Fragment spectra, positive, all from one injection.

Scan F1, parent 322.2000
55.0548 21
81.0701 47 C6H9+
83.0857 20
91.0542 21
93.0700 29
95.0856 29
97.0648 30
107.0856 25
121.1013 20
124.0758 255 C7H10NO+
135.1168 24
136.0757 77 C8H10NO+
138.0915 29
149.1326 26
159.1168 29
164.0707 999 C9H10NO2+
177.1274 25
182.0813 902 C9H12NO3+
195.1379 73 C12H19O2+
196.0969 28
213.1481 59 C12H21O3+
322.2013 88 precursor
Annotation: The ion is C18H28NO4+. Estimated probability 1.00. RT = 2.4 min

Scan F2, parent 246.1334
71.0859 215 C5H11+
79.0545 57 C6H7+
81.0701 73 C6H9+
84.0445 319 C4H6NO+
93.0700 120 C7H9+
99.0805 169 C6H11O+
102.0550 253 C4H8NO2+
107.0492 52 C7H7O+
107.0855 59 C8H11+
117.0700 69 C9H9+
121.1012 181
124.0869 63
130.0499 999 C5H8NO3+
130.0861 52 C6H12NO2+
131.0535 52
135.0804 181 C9H11O+
135.1167 56 C10H15+
139.1117 63 C9H15O+
145.1013 79
148.0604 877 C5H10NO4+ (loss of C6H10O)
153.0911 99 C9H13O2+ (loss of C2H7NO3)
163.0755 153 C10H11O2+ (loss of CH9NO3)
163.1118 124
172.0884 71
181.0862 90 C10H13O3+ (loss of CH7NO2)
181.1222 65
191.1064 57
227.1274 86
Annotation: Likely formula C11H19NO5 ([M+H]+, ion C11H20NO5+). Likely class: Carboxylic acids and derivatives. Estimated probability 0.97. RT = 2.4 min.
Candidates for C11H19NO5 [M+H]+, with the chance of each: Glu-C6:0, CCCCCC(=O)NC(CCC(=O)O)C(=O)O (30%) | none of these (70%)

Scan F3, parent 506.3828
70.0654 999 C4H8N+
71.0495 538 C4H7O+
72.0811 400 C4H10N+
81.0701 261 C6H9+
84.0810 383 C5H10N+
86.0966 824 C5H12N+
95.0856 573 C7H11+
107.0855 441 C8H11+
109.1009 383 C8H13+
115.0757 354 C6H11O2+
119.0857 369 C9H11+
121.1012 269
123.1167 388 C9H15+
133.1009 345 C10H13+
135.0804 314 C9H11O+
135.1167 305 C10H15+
147.1167 391 C11H15+
159.1166 273 C12H15+
161.1325 266 C12H17+
166.0863 357 C9H12NO2+
187.1479 317 C14H19+
201.1271 315 C14H17O+
203.1433 352 C14H19O+
215.1438 253 C15H19O+
452.3521 465 C30H46NO2+ (loss of 3 H2O)
470.3635 427 C30H48NO3+ (loss of 2 H2O)
488.3733 331 C30H50NO4+ (loss of H2O)
506.3853 642 precursor
Annotation: Likely formula C30H51NO5 ([M+H]+, ion C30H52NO5+). Estimated probability 0.80. RT = 2.4 min

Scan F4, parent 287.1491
71.0495 260 C4H7O+
79.0544 197 C6H7+
81.0701 253 C6H9+
91.0543 263 C7H7+
93.0699 213 C7H9+
95.0492 205 C6H7O+
97.0649 280 C6H9O+
105.0700 202 C8H9+
109.0648 545 C7H9O+
113.0597 278 C6H9O2+
131.0855 207 C10H11+
137.0598 809 C8H9O2+
141.0700 209 C11H9+
145.1012 341 C11H13+
159.1169 186 C12H15+
169.1012 711 C13H13+
173.0958 299 C12H13O+
187.1117 940 C13H15O+
188.1151 214
191.1065 206 C12H15O2+ (loss of C2H8O4)
197.0963 191 C14H13O+ (loss of H10O5)
205.1224 309 C13H17O2+ (loss of CH6O4)
210.1490 430
215.1070 999 C14H15O2+ (loss of H8O4)
216.1105 188
233.1174 575 C14H17O3+ (loss of 3 H2O)
251.1280 291 C14H19O4+ (loss of 2 H2O)
287.1459 389 precursor
Annotation: Likely formula C14H22O6 ([M+H]+, ion C14H23O6+). Estimated probability 0.92. RT = 2.4 min

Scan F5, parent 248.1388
75.0265 105
81.0701 63 C6H9+
83.0857 52 C6H11+
86.0965 74 C5H12N+
93.0699 61 C7H9+
95.0855 76 C7H11+
105.0699 52 C8H9+
107.0855 72 C8H11+
119.0855 49 C9H11+
124.0868 86 C6H10N3+
133.0637 50
133.1011 75 C10H13+
134.0712 220 C7H8N3+
149.0963 54 C10H13O+ (loss of C3H5N3O)
161.0961 92 C11H13O+ (loss of C2H5N3O)
167.1067 398 C10H15O2+ (loss of C3H3N3)
189.0909 206 C12H13O2+ (loss of CH5N3)
195.1014 173 C9H13N3O2+•
202.1339 325 C12H16N3+ (loss of CH2O2)
203.0740 56
203.1071 69
203.1429 53 C12H17N3+•
211.1513 52
213.1114 171
229.1621 83
231.1014 151
231.1375 65 C13H17N3O+•
248.1392 999 precursor
Annotation: Likely formula C13H17N3O2 ([M+H]+, ion C13H18N3O2+). Likely class: Carboxylic acids and derivatives. Estimated probability 0.95. RT = 2.6 min.
Candidates for C13H17N3O2 [M+H]+, with the chance of each: 2-(1H-benzimidazol-2-ylamino)-3-methylpentanoic acid, CCC(C)C(Nc1nc2ccccc2[nH]1)C(=O)O (15%) | 2-(1H-benzimidazol-2-ylamino)-4-methylpentanoic acid, CC(C)CC(Nc1nc2ccccc2[nH]1)C(=O)O (9%) | none of these (76%)

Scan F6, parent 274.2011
56.0500 105 C3H6N+
67.0545 95 C5H7+
79.0544 80 C6H7+
81.0700 191 C6H9+
82.0653 80 C5H8N+
84.0809 63 C5H10N+
91.0541 67 C7H7+
93.0699 136 C7H9+
95.0855 152 C7H11+
105.0698 86 C8H9+
107.0491 98 C7H7O+
107.0856 116 C8H11+
109.1012 63 C8H13+
119.0855 117 C9H11+
121.0647 334 C8H9O+
121.1011 76
123.0440 107 C7H7O2+
133.1011 91 C10H13+
140.1068 73 C8H14NO+
147.0804 640 C10H11O+
149.0597 878 C9H9O2+
208.1695 123 C13H22NO+ (loss of CH6O3)
220.1697 381 C14H22NO+ (loss of 3 H2O)
226.1801 344 C13H24NO2+ (loss of CH4O2)
238.1801 999 C14H24NO2+ (loss of 2 H2O)
239.1838 175
256.1904 351 C14H26NO3+ (loss of H2O)
257.1169 69
Annotation: Likely formula C14H27NO4 ([M+H]+, ion C14H28NO4+). Estimated probability 0.78. RT = 2.6 min

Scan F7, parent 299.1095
55.0548 20 C4H7+
81.0701 16 C6H9+
83.0493 11
93.0700 13
95.0857 12
101.0597 19 C5H9O2+
105.0698 13
107.0491 16 C7H7O+
107.0856 14
109.0261 11
121.1013 10
123.0439 24 C7H7O2+
127.0366 44 C4H8NaO3+
131.0854 11
145.1014 13
179.0339 95 C9H7O4+
180.1017 24
195.0627 227 C8H12NaO4+
196.0657 20
197.0443 16 C9H9O5+
199.1236 24
213.0733 375 C8H14NaO5+ (loss of C4H6O2)
214.0762 34
245.1542 12
263.1636 15
281.1167 14
282.2058 11
299.1098 999 precursor
Annotation: Likely formula C12H20O7 ([M+Na]+, ion C12H20NaO7+). Estimated probability 0.92. RT = 2.6 min.
Candidates for C12H20O7 [M+Na]+, with the chance of each: 3R-[3R-(3R-Hydroxybutyryloxy)-butyryloxy)buteric acid, CC(O)CC(=O)OC(C)CC(=O)OC(C)CC(=O)O (49%) | none of these (51%)

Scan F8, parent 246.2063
67.0546 58 C5H7+
69.0702 86 C5H9+
81.0700 96 C6H9+
83.0857 83 C6H11+
93.0700 61 C7H9+
95.0855 137 C7H11+
105.0698 53 C8H9+
107.0492 55 C7H7O+
107.0855 60 C8H11+
109.1012 92 C8H13+
119.0855 74 C9H11+
121.1012 63
124.0870 78
133.1011 72 C10H13+
145.1012 73
147.1167 111 C11H15+ (loss of C2H13NO3)
163.1118 75
173.0962 56
175.1479 102 C13H19+ (loss of H9NO3)
191.1066 121
193.1222 63
209.1172 51
210.1852 843 C13H24NO+ (loss of 2 H2O)
211.1883 122
228.1959 999 C13H26NO2+ (loss of H2O)
229.1411 57
229.1992 173
246.2063 657 precursor
Annotation: Likely formula C13H27NO3 ([M+H]+, ion C13H28NO3+). Estimated probability 0.89. RT = 2.7 min

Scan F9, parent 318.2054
81.0700 48 C6H9+
93.0698 38
95.0855 56 C7H11+
107.0491 139 C7H7O+
107.0854 47 C8H11+
109.1011 36
119.0855 35
121.1012 39
131.0853 36
133.0647 159 C9H9O+
133.1010 39
145.0647 46 C10H9O+
145.1011 35
147.1166 41 C11H15+
148.0756 35
161.0596 35
187.0753 73 C12H11O2+
194.0811 39
253.1947 55
263.1058 42
271.2050 47
281.1166 126
282.1200 35
299.1249 133
300.1267 37
300.1950 999 C19H26NO2+ (loss of H2O)
301.1981 229
318.2060 901 precursor
Annotation: Best ion formula, uncertain: C19H28NO3+. Estimated probability 0.72. RT = 2.7 min

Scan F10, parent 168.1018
67.0546 32
81.0700 64 C6H9+ (loss of C3H5NO2)
84.9598 223
93.0700 27
102.9703 42
107.0856 45 C8H11+ (loss of CH3NO2)
108.0808 999 C7H10N+ (loss of C2H4O2)
109.0842 83
109.1010 36
121.1011 23
123.1169 29
133.1011 23
150.0913 57 C9H12NO+ (loss of H2O)
168.1019 232 precursor
Annotation: Likely formula C9H13NO2 ([M+H]+, ion C9H14NO2+). Estimated probability 0.96. RT = 2.9 min

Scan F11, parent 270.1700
62.0605 831 C2H8NO+
79.0544 140 C6H7+
81.0701 272 C6H9+
93.0700 191 C7H9+
95.0856 254 C7H11+
105.0699 165 C8H9+
107.0491 192 C7H7O+
107.0856 200 C8H11+
109.1013 245 C8H13+
119.0856 206 C9H11+
121.1013 233
131.0856 252 C10H11+
133.1011 171 C10H13+
145.1012 389 C11H13+
147.1168 239 C11H15+
149.0962 189 C10H13O+
159.1170 143 C12H15+
171.1170 144 C13H15+ (loss of CH9NO4)
173.0960 230 C12H13O+ (loss of C2H11NO3)
189.1278 161 C13H17O+ (loss of CH7NO3)
191.1067 391 C12H15O2+ (loss of C2H9NO2)
205.1225 184 C13H17O2+ (loss of CH7NO2)
217.1228 210 C14H17O2+ (loss of 2 H2O + NH3)
234.1488 678 C14H20NO2+ (loss of 2 H2O)
235.1326 194 C14H19O3+ (loss of H2O + NH3)
252.1593 999 C14H22NO3+ (loss of H2O)
253.1953 185
270.1693 190 precursor
Annotation: The ion is C14H24NO4+. Estimated probability 0.99. RT = 2.9 min

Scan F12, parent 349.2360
67.0546 226 C5H7+
81.0701 574 C6H9+
83.0857 232 C6H11+
85.0649 248
93.0700 392 C7H9+
95.0856 573 C7H11+
105.0699 267 C8H9+
107.0856 581 C8H11+
109.1012 303 C8H13+
119.0856 262 C9H11+
121.1012 611
131.0856 267 C10H11+
133.1012 353 C10H13+
135.1168 558 C10H15+
145.1012 314 C11H13+
147.1169 480 C11H15+
149.1325 266 C11H17+
159.1168 292 C12H15+
171.1168 248 C13H15+
173.1324 221 C13H17+
267.2108 346 C20H27+ (loss of CH6O4)
277.2169 656
295.2041 212 C21H27O+ (loss of 3 H2O)
295.2275 209
313.2140 757 C21H29O2+ (loss of 2 H2O)
314.2172 220
331.2274 396 C21H31O3+ (loss of H2O)
349.2386 999 precursor
Annotation: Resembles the [M+H-H2O]+ spectrum of cholic acid (CC(CCC(=O)O)C1CCC2C3C(O)CC4CC(O)CCC4(C)C3CC(O)C12C, m/z 391.2843); the precursor differs by -C3H6. (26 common, 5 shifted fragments) That gives C21H33O4+. The link is tentative. RT = 2.9 min

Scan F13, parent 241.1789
55.0547 281 C4H7+
67.0546 380 C5H7+
69.0702 236 C5H9+
79.0544 254 C6H7+
81.0701 589 C6H9+
93.0699 599 C7H9+
95.0855 703 C7H11+
97.1012 206 C7H13+
99.0804 176
107.0855 436 C8H11+
109.1012 342 C8H13+
111.0441 187 C6H7O2+
119.0855 182 C9H11+
121.0648 293 C8H9O+
121.1012 979
131.0856 180 C10H11+
133.1011 190
135.1167 421 C10H15+
145.1011 223 C11H13+ (loss of C3H12O3)
159.1168 241 C12H15+ (loss of C2H10O3)
177.1280 170
177.1638 999 C13H21+ (loss of CH2O2 + H2O)
187.1120 196
187.1480 436 C14H19+ (loss of 3 H2O)
205.1223 333
205.1587 549 C14H21O+ (loss of 2 H2O)
223.1690 358 C14H23O2+ (loss of H2O)
224.2010 181
Annotation: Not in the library, but it fragments like 2-(7-hydroxy-6-methyloctyl)-2H-furan-5-one (CC(O)C(C)CCCCCC1C=CC(=O)O1) offset by +14.0157 = +CH2. (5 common, 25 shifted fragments) Ion C14H25O3+, neutral C14H24O3. The formula is firmer than the structure. RT = 3.0 min

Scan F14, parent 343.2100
67.0546 254 C5H7+
79.0545 202 C6H7+
81.0701 365 C6H9+
83.0856 216 C6H11+
91.0542 201 C7H7+
93.0699 642 C7H9+
95.0856 385 C7H11+
97.1011 208 C7H13+
105.0700 221 C8H9+
107.0855 300 C8H11+
109.1012 235 C8H13+
119.0855 376 C9H11+
121.1012 294
123.0803 273 C8H11O+
125.0960 283 C8H13O+
131.0854 352 C10H11+
133.1012 291 C10H13+
135.0805 195 C9H11O+
145.1012 265 C11H13+
147.1169 216 C11H15+
163.1116 198 C11H15O+
225.1638 239 C17H21+
243.1743 213 C17H23O+
261.1847 655 C17H25O2+ (loss of CH6O4)
271.1689 240 C18H23O2+ (loss of H8O4)
289.1791 999 C18H25O3+ (loss of 3 H2O)
290.1823 221
307.1889 520 C18H27O4+ (loss of 2 H2O)
Annotation: Likely formula C18H30O6 ([M+H]+, ion C18H31O6+). Estimated probability 0.94. RT = 3.0 min

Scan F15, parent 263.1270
55.0547 36
81.0700 27
93.0699 24
95.0855 24
99.0440 36
105.0698 24
107.0855 23
119.0855 24
137.0597 24
147.0804 25
157.1012 25
165.0546 36
175.0753 29
175.1117 40 C12H15O+ (loss of C3H4O3)
188.0828 34
189.0910 50 C12H13O2+ (loss of C3H6O2)
199.1120 31
202.0984 32
203.1065 999 C13H15O2+ (loss of C2H4O2)
203.1436 34
204.1101 152
217.1225 220 C14H17O2+ (loss of CH2O2)
218.1260 39
227.1071 60 C15H15O2+ (loss of 2 H2O)
245.1170 273 C15H17O3+ (loss of H2O)
245.1543 44
246.1203 53
263.1275 81 precursor
Annotation: The ion is C15H19O4+. Estimated probability 1.00. RT = 3.1 min

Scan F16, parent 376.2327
67.0546 86 C5H7+
69.0702 76 C5H9+
81.0700 135 C6H9+
82.0653 101 C5H8N+
83.0493 68 C5H7O+
83.0857 117 C6H11+
93.0699 105 C7H9+
95.0856 117 C7H11+
107.0855 149 C8H11+
109.1012 93 C8H13+
110.0600 229 C6H8NO+
111.0440 149 C6H7O2+
121.1011 83
128.0705 509 C6H10NO2+
133.1011 77 C10H13+
146.0811 435 C6H12NO3+
149.1325 143 C11H17+
159.1168 70 C12H15+
212.1647 65 C12H22NO2+
260.1357 63
322.1194 65
322.2009 346 C18H28NO4+ (loss of 3 H2O)
323.2061 81
331.1346 129
340.2119 999 C18H30NO5+ (loss of 2 H2O)
341.2145 217
358.2223 974 C18H32NO6+ (loss of H2O)
359.2243 238
Annotation: Likely formula C18H33NO7 ([M+H]+, ion C18H34NO7+). Estimated probability 0.95. RT = 3.1 min

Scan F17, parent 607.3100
124.0755 90 C7H10NO+
126.0916 31
132.0807 38
134.0968 29
140.0684 22
164.0707 29
166.0862 33
180.1019 999 C10H14NO2+
181.1052 115
257.1647 120 C16H21N2O+
258.1684 25
287.1378 47 C16H19N2O3+
297.1227 82 C17H17N2O3+
301.1538 304 C17H21N2O3+
302.1566 76
303.1696 369 C17H23N2O3+
304.1726 62
315.1342 76 C17H19N2O4+
316.1361 53
317.1471 23
359.1598 20
420.2297 33
464.2185 166
465.2212 49
482.2302 35
607.3053 29
Annotation: Likely formula C33H42N4O7 ([M+H]+, ion C33H43N4O7+). Likely class: Tetrapyrroles and derivatives. Estimated probability 0.90. RT = 3.3 min

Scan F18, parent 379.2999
67.0546 133 C5H7+
81.0701 386 C6H9+
83.0856 144 C6H11+
87.0441 163
93.0700 151 C7H9+
95.0856 278 C7H11+
105.0700 132 C8H9+
107.0856 204 C8H11+
109.1012 251 C8H13+
119.0855 148 C9H11+
121.1011 164
123.1166 108 C9H15+
131.0855 132 C10H11+
133.1011 150 C10H13+
135.1165 104 C10H15+
145.1012 141 C11H13+
147.1169 129 C11H15+
155.0856 131 C12H11+
157.1013 999 C12H13+
158.1046 138
159.1169 261 C12H15+
183.1167 122 C14H15+
185.1325 102 C14H17+
199.1476 108 C15H19+
211.1485 150 C16H19+
251.1791 136 C19H23+
253.1946 115 C19H25+
379.3004 426 precursor
Annotation: The ion is C27H39O+. Likely class: Steroids and steroid derivatives. Estimated probability 0.99. RT = 3.4 min

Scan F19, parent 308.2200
67.0546 63 C5H7+
69.0702 51 C5H9+
79.0544 45 C6H7+
81.0700 103 C6H9+
83.0857 52 C6H11+
93.0699 97 C7H9+
95.0855 103 C7H11+
99.0805 47 C6H11O+
105.0699 65 C8H9+
107.0855 81 C8H11+
109.1012 58 C8H13+
119.0855 65 C9H11+
121.1012 69
123.0803 67 C8H11O+
126.0913 57
131.0855 61 C10H11+
133.1011 63 C10H13+
135.0804 47 C9H11O+
145.1011 48 C11H13+
147.1168 46 C11H15+
149.0960 51 C10H13O+
159.1169 47 C12H15+
182.1193 94
273.1843 98 C18H25O2+ (loss of H2O + NH3)
289.1792 49
290.2108 217 C18H28NO2+ (loss of H2O)
291.1948 104 C18H27O3+ (loss of NH3)
308.2209 999 precursor
Annotation: The ion is C18H30NO3+. Estimated probability 0.99. RT = 3.4 min

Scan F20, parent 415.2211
81.0700 69 C6H9+
94.0651 101 C6H8N+
95.0855 61 C7H11+
107.0491 587 C7H7O+
107.0855 38
108.0524 39
109.1011 59 C8H13+
119.0854 29
121.1012 39
133.1010 31
136.0756 133 C8H10NO+
138.0912 37
145.1012 37
154.0862 460 C8H12NO2+
155.0897 36
156.1019 67 C8H14NO2+
159.1169 33
166.0863 243 C9H12NO2+
200.1068 166 C13H14NO+
258.1122 198 C15H16NO3+
260.1277 999 C15H18NO3+
261.1310 168
272.1276 166 C16H18NO3+
291.1693 84 C16H23N2O3+
379.3004 32
397.2124 111 C23H29N2O4+ (loss of H2O)
397.3131 37
398.2145 30
Annotation: The ion is C23H31N2O5+. Estimated probability 0.94. RT = 3.5 min

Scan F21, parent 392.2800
81.0700 366 C6H9+
93.0699 225 C7H9+
95.0855 299 C7H11+
105.0698 235 C8H9+
107.0855 264 C8H11+
109.1011 225 C8H13+
119.0855 187 C9H11+
121.1012 254
131.0854 160 C10H11+
133.1011 244 C10H13+
135.1167 306 C10H15+
145.1011 219 C11H13+
147.1168 399 C11H15+
149.0233 190 C8H5O3+
149.1325 271 C11H17+
157.1012 164 C12H13+
159.1169 390 C12H15+
161.1326 300 C12H17+
173.1324 165 C13H17+
297.2202 181 C21H29O+ (loss of C2H9NO3)
315.2314 367 C21H31O2+ (loss of C2H7NO2)
333.2420 999 C21H33O3+ (loss of C2H5NO)
334.2452 213
337.2515 173
351.2531 296 C21H35O4+ (loss of C2H3N)
355.2629 875
356.2663 315
373.2731 252
Annotation: The ion is C23H38NO4+. Likely class: Steroids and steroid derivatives. Estimated probability 0.99. RT = 3.7 min

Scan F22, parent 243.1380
81.0700 44 C6H9+
91.0543 26
93.0700 63 C7H9+
95.0855 37
104.0705 28
105.0700 27
107.0854 32
119.0856 30
121.0649 27
123.0804 52 C8H11O+
131.0855 30
133.1011 27
135.0806 33
159.0807 26
163.0751 39
173.0963 34
173.1328 71 C13H17+ (loss of C3H2O2)
183.1167 33
186.1041 162 C13H14O+•
187.1099 37
197.1326 71 C15H17+ (loss of CH2O2)
199.1117 999 C14H15O+ (loss of C2H4O)
200.1152 172
201.0910 57 C13H13O2+ (loss of C3H6)
201.1273 64 C14H17O+ (loss of C2H2O)
215.1432 120 C15H19O+ (loss of CO)
225.1281 100 C16H17O+ (loss of H2O)
243.1379 730 precursor
Annotation: The ion is C16H19O2+. Estimated probability 1.00. RT = 3.8 min

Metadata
Species: Rattus norvegicus
MS platform: Q Exactive
Material: feces
Project: ONR RatStudy
